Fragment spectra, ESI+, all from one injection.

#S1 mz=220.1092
- (202.0985 : 1000) C11H12N3O+ loss of H2O
- (148.0511 : 313) C7H6N3O+ loss of C4H8O
- (202.0335 : 221)
- (174.1036 : 208) C10H12N3+ loss of CH2O2
- (184.0875 : 176) C11H10N3+ loss of 2 H2O
- (203.0378 : 105)
- (184.0236 : 93)
- (133.0641 : 83)
- (158.0717 : 81) C9H8N3+ loss of C2H6O2
- (166.0130 : 70)
- (172.0883 : 66) C10H10N3+ loss of CH4O2
- (146.0724 : 60) C8H8N3+ loss of C3H6O2
- (112.0226 : 54)
- (88.0027 : 49)
- (159.0804 : 38)
- (134.0722 : 35)
- (130.0132 : 35)
- (150.0670 : 34)
- (162.0924 : 27)
- (202.0552 : 26)
- (158.1015 : 23)
- (160.0880 : 22)
- (120.0572 : 21)
-> Ion C11H14N3O2+, likely [M+H]+ of C11H13N3O2; structure open. Retention 38 s.

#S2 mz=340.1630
- (164.0938 : 1000) C7H10N5+
- (340.1630 : 662) C14H22N5O5+ precursor
- (308.1363 : 152) C13H18N5O4+ loss of CH4O
- (97.0292 : 34)
- (322.1529 : 32)
-> Ion C14H22N5O5+, likely [M+H]+ of C14H21N5O5; structure open. Retention 44 s.

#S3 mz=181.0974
- (181.0971 : 1000) C9H13N2O2+ precursor
- (153.1028 : 992) C8H13N2O+ loss of CO
- (125.0716 : 511) C6H9N2O+ loss of C3H4O
- (115.0291 : 174)
- (124.0344 : 109)
- (97.0769 : 74) C5H9N2+ loss of C4H4O2
- (114.0557 : 69) C5H8NO2+ loss of C4H5N
- (163.0870 : 50) C9H11N2O+ loss of H2O
- (98.0608 : 47) C5H8NO+ loss of C4H5NO
- (84.0453 : 38)
- (137.0422 : 37)
- (101.0319 : 37)
- (110.0371 : 35)
- (153.1375 : 27)
- (95.0613 : 26)
- (106.0238 : 22)
- (167.0821 : 21)
-> Composition C9H13N2O2+; not identified further. Retention 46 s.

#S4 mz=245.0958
- (181.0978 : 1000) C9H13N2O2+ loss of CH4OS
- (245.0969 : 201) C10H17N2O3S+ precursor
- (125.0716 : 200) C6H9N2O+
- (120.0815 : 97) C8H10N+
- (227.0854 : 47) C10H15N2O2S+ loss of H2O
- (153.1026 : 40)
- (153.0664 : 36)
-> Ion C10H17N2O3S+, likely [M+H]+ of C10H16N2O3S; structure open. Retention 46 s.
Possible structures for C10H16N2O3S [M+H]+ (probability): Cyclo(L-Pro-OMet), C[S+]([O-])CCC1NC(=O)C2CCCN2C1=O 0.36; not listed 0.64

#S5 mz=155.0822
- (155.0820 : 1000) C7H11N2O2+ precursor
- (137.0714 : 161) C7H9N2O+ loss of H2O
- (127.0872 : 111) C6H11N2O+ loss of CO
- (125.0716 : 65) C6H9N2O+ loss of CH2O
- (124.0638 : 54) C6H8N2O+•
- (82.0660 : 38) C5H8N+ loss of C2H3NO2
- (99.0925 : 30) C5H11N2+ loss of C2O2
- (108.0690 : 26) C6H8N2+•
- (109.0768 : 23) C6H9N2+ loss of CH2O2
- (113.9643 : 22)
- (111.0561 : 22) C5H7N2O+ loss of C2H4O
- (137.1076 : 18)
- (98.0609 : 12) C5H8NO+ loss of C2H3NO
- (113.0718 : 9) C5H9N2O+ loss of C2H2O
- (97.0768 : 9) C5H9N2+ loss of C2H2O2
- (131.9750 : 8)
- (96.0690 : 8)
- (80.0503 : 7) C5H6N+ loss of C2H5NO2
- (138.0303 : 7)
- (110.0606 : 6)
- (95.0611 : 5)
-> Composition C7H11N2O2+; not identified further. Class: Diazines. Retention 47 s.

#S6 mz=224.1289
- (224.1289 : 1000) C12H18NO3+ precursor
- (192.1026 : 673) C11H14NO2+ loss of CH4O
- (99.0449 : 233) C5H7O2+
- (94.0660 : 218) C6H8N+
- (131.0709 : 197) C6H11O3+ loss of C6H7N
- (195.0772 : 47)
- (148.0762 : 30) C9H10NO+ loss of C3H8O2
- (155.9753 : 22)
- (206.0827 : 22)
- (113.9646 : 20)
- (200.9736 : 17)
- (177.9570 : 16)
- (96.0452 : 16)
- (206.1183 : 15)
- (174.0914 : 14)
- (93.0577 : 14)
-> Composition C12H18NO3+; not identified further. Retention 49 s.

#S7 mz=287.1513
- (287.1512 : 1000) C15H19N4O2+ precursor
- (122.0720 : 334) C6H8N3+
- (81.0456 : 221) C4H5N2+
- (124.0875 : 116) C6H10N3+
- (123.0797 : 97) C6H9N3+•
- (120.0815 : 51) C8H10N+
- (166.0869 : 44) C9H12NO2+
- (241.1451 : 31) C14H17N4+ loss of CH2O2
- (139.0981 : 23) C6H11N4+
- (157.0977 : 14) C7H13N2O2+
- (86.0610 : 13)
- (246.0853 : 12)
- (140.0822 : 10)
- (110.0718 : 8)
- (269.0989 : 7)
- (149.0598 : 7)
- (138.0904 : 7)
-> Ion C15H19N4O2+; neutral C15H18N4O2, RDBE 9; structure open. Retention 49 s.

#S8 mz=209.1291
- (209.1288 : 1000) C11H17N2O2+ precursor
- (191.1186 : 817) C11H15N2O+ loss of H2O
- (163.1236 : 292) C10H15N2+ loss of CH2O2
- (181.0979 : 260) C9H13N2O2+ loss of C2H4
- (84.9606 : 40)
- (137.1080 : 39) C8H13N2+ loss of C3H4O2
- (84.0454 : 27)
- (150.0917 : 19)
- (191.0585 : 18)
-> Composition C11H17N2O2+; not identified further. Retention 50 s.

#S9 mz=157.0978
- (157.0977 : 1000) C7H13N2O2+ precursor
- (112.0764 : 362) C6H10NO+ loss of CH3NO
- (100.0765 : 292) C5H10NO+ loss of C2H3NO
- (84.0816 : 275) C5H10N+ loss of C2H3NO2
- (83.0500 : 187) C5H7O+ loss of C2H6N2O
- (129.1028 : 137) C6H13N2O+ loss of CO
- (139.0396 : 38)
- (75.0562 : 38) C2H7N2O+ loss of C5H6O
- (101.1081 : 22) C5H13N2+ loss of C2O2
- (140.0710 : 20) C7H10NO2+ loss of NH3
- (101.0354 : 20) C3H5N2O2+ loss of C4H8
- (139.0757 : 18)
- (115.0872 : 14)
- (121.0655 : 13)
- (114.0430 : 12)
- (93.0707 : 10)
- (111.0447 : 10)
-> Ion C7H13N2O2+, likely [M+H]+ of C7H12N2O2; structure open. Class: Carboxylic acids and derivatives. Retention 50 s.

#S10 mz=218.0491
- (200.0384 : 1000) C8H10NO3S+ loss of H2O
- (164.0171 : 494) C8H6NOS+ loss of 3 H2O
- (152.0171 : 393) C7H6NOS+ loss of CH6O3
- (86.0068 : 300) C3H4NS+
- (182.0277 : 270) C8H8NO2S+ loss of 2 H2O
- (128.0171 : 175) C5H6NOS+ loss of C3H6O3
- (112.0223 : 156) C5H6NS+
- (137.0603 : 122) C8H9O2+ loss of H3NO2S
- (176.0938 : 110)
- (156.0120 : 95) C6H6NO2S+ loss of C2H6O2
- (140.0170 : 83) C6H6NOS+ loss of C2H6O3
- (183.0659 : 74)
- (129.9963 : 73) C4H4NO2S+ loss of C4H8O2
- (173.1289 : 67)
- (114.0920 : 57) C6H12NO+
- (97.0292 : 53) C5H5O2+
- (200.0705 : 52)
- (154.0327 : 38)
- (218.0497 : 36) C8H12NO4S+ precursor
- (95.0501 : 35)
- (131.1183 : 32)
- (151.0618 : 29)
- (150.0782 : 24)
- (170.0279 : 24)
- (136.0221 : 22)
- (154.0869 : 21)
-> Ion C8H12NO4S+, likely [M+H]+ of C8H11NO4S; structure open. Retention 53 s.

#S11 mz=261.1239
- (261.1240 : 1000) C14H17N2O3+ precursor
- (136.0763 : 922) C8H10NO+
- (107.0499 : 299) C7H7O+
- (98.0609 : 183) C5H8NO+
- (155.0820 : 155) C7H11N2O2+
- (151.0732 : 153)
- (233.1292 : 99) C13H17N2O2+ loss of CO
- (154.0743 : 73)
- (147.0446 : 56) C9H7O2+
- (146.0604 : 56)
- (119.0499 : 43) C8H7O+
- (113.0716 : 43) C5H9N2O+
- (188.1081 : 36) C12H14NO+ loss of C2H3NO2
- (85.0405 : 35)
- (191.0821 : 31)
- (219.0768 : 27)
- (91.0551 : 27)
- (163.0874 : 20)
-> [M+H]+ of C14H16N2O3. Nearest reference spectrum cyclo(tyrosyl-prolyl), c1cc(CC2N=C(O)C3CCCN3C2=O)ccc1O; the fit is partial, so an isomer is as likely. Retention 54 s.

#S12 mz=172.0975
- (154.0868 : 1000) C8H12NO2+ loss of H2O
- (172.0974 : 302) C8H14NO3+ precursor
- (112.0764 : 191) C6H10NO+ loss of C2H4O2
- (126.0919 : 119) C7H12NO+ loss of CH2O2
- (137.0603 : 64) C8H9O2+ loss of H2O + NH3
- (111.0811 : 64) C7H11O+ loss of CH3NO2
- (148.9776 : 37)
-> Ion C8H14NO3+, likely [M+H]+ of C8H13NO3; structure open. Retention 54 s.

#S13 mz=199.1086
- (100.0765 : 1000) C5H10NO+ loss of C4H5NO2
- (153.1028 : 371) C8H13N2O+ loss of CH2O2
- (199.1084 : 311) C9H15N2O3+ precursor
- (181.0978 : 258) C9H13N2O2+ loss of H2O
- (125.0715 : 178) C6H9N2O+ loss of C3H6O2
- (163.0871 : 29)
-> Ion C9H15N2O3+, likely [M+H]+ of C9H14N2O3; structure open. Retention 55 s.
Possible structures for C9H14N2O3 [M+H]+ (probability): 2-Methyl-3-(2',3',4'-trihydroxybutyl)pyrazine, Cc1nccnc1CC(O)C(O)CO 0.10; 4-(6-methylpyrazin-2-yl)butane-1,2,3-triol, Cc1cncc(CC(O)C(O)CO)n1 0.08; not listed 0.82

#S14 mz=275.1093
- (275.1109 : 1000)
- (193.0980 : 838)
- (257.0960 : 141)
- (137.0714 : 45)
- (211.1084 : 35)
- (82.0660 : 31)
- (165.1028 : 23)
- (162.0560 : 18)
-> Unknown. Retention 62 s.

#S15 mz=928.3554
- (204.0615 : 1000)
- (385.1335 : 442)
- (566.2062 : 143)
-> No confident match or formula. Retention 64 s.

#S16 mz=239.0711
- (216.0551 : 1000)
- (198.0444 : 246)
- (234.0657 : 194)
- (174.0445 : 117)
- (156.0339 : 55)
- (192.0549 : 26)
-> Not annotated. Retention 65 s.

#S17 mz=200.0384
- (164.0170 : 1000) C8H6NOS+ loss of 2 H2O
- (86.0068 : 771) C3H4NS+
- (200.0383 : 692) C8H10NO3S+ precursor
- (152.0170 : 675) C7H6NOS+ loss of CH4O2
- (128.0171 : 412) C5H6NOS+ loss of C3H4O2
- (182.0277 : 409) C8H8NO2S+ loss of H2O
- (129.9963 : 245) C4H4NO2S+ loss of C4H6O
- (128.9514 : 214)
- (156.0119 : 201) C6H6NO2S+ loss of C2H4O
- (97.0292 : 189) C5H5O2+
- (146.9618 : 158)
- (154.0327 : 95) C7H8NOS+ loss of CH2O2
- (158.9617 : 85)
- (154.1065 : 81)
- (140.0171 : 72) C6H6NOS+ loss of C2H4O2
- (140.0711 : 69) C7H10NO2+ loss of COS
- (182.1013 : 69)
- (135.9458 : 68)
- (136.0222 : 51) C7H6NS+ loss of CH2O2 + H2O
- (153.9565 : 48)
- (88.9693 : 44) C2HO2S+
- (182.0809 : 37)
- (94.0660 : 35)
- (112.0224 : 34)
- (115.0397 : 31)
- (126.0753 : 29)
- (125.9617 : 28)
- (176.9822 : 25)
- (176.9714 : 23)
- (111.9858 : 22)
- (124.0222 : 21)
-> Composition C8H10NO3S+; not identified further. Retention 66 s.

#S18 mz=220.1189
- (90.0558 : 1000) C3H8NO2+
- (220.1187 : 493) C9H18NO5+ precursor
- (202.1080 : 467) C9H16NO4+ loss of H2O
- (184.0974 : 317) C9H14NO3+ loss of 2 H2O
- (116.0349 : 175) C4H6NO3+ from *C(=O)NCCC(=O)O
- (124.0763 : 148) C7H10NO+ loss of C2H8O4
- (98.0244 : 105) C4H4NO2+
- (103.0761 : 89) C5H11O2+ from *C(O)C(C)(C)CO
- (142.0867 : 83) C7H12NO2+ loss of C2H6O3
- (85.0656 : 73) C5H9O+
- (95.0499 : 40) C6H7O+
- (174.1133 : 38) C8H16NO3+ loss of CH2O2
- (166.0868 : 36) C9H12NO2+ loss of 3 H2O
- (160.0972 : 28) C7H14NO3+ from *CNC(=O)C(O)C(C)(C)CO
- (100.0400 : 23) C4H6NO2+
- (113.0604 : 22) C6H9O2+
- (87.0812 : 20) C5H11O+
-> C9H17NO5, seen as [M+H]+. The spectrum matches pantothenic acid, CC(C)(CO)C(O)C(=O)NCCC(=O)O (MSI level 2). Compound class: Organic oxygen compounds / Organooxygen compounds. Retention 66 s.

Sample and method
Organism or sample type: Epicoccum nigrum
Instrument: Q Exactive
Preparation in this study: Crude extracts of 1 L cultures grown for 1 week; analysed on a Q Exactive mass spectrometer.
Sample: material: crude extract of culture; strain: cf0051; time: 1 week; setting: dark
Project: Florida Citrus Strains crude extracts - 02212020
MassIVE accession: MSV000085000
